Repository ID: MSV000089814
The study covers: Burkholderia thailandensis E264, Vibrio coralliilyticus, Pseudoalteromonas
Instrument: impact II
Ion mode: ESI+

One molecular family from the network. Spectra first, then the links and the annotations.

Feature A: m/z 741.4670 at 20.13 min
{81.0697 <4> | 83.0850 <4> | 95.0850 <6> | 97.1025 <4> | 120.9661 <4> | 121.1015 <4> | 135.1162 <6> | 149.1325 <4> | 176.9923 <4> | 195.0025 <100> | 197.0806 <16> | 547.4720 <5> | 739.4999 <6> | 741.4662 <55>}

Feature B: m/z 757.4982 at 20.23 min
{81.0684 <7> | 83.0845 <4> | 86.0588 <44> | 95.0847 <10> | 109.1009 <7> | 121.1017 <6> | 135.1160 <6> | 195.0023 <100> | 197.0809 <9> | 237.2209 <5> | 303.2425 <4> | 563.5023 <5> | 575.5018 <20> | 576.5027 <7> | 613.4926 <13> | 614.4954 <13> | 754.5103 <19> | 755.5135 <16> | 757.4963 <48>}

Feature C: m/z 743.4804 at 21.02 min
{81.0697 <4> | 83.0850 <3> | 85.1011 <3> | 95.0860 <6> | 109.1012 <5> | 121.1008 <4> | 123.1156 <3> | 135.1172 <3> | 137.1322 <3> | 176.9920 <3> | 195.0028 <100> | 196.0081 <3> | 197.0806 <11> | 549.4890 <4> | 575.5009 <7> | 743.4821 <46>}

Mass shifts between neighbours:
C - A: 2.0134 (+H2)
B - C: 14.0178 (+CH2)

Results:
A: Assigned ions: 197.0806 C10H13O4+, 195.0025 C3H9NaO6P+, 135.1162 C10H15+. Likely formula C38H71O10P ([M+Na]+, ion C38H71NaO10P+). Class: Glycerophospholipids.
C: Likely formula C38H73O10P ([M+Na]+, ion C38H73NaO10P+). Class: Glycerophospholipids.
B: Likely formula C39H75O10P ([M+Na]+, ion C39H75NaO10P+). Class: Glycerophospholipids.
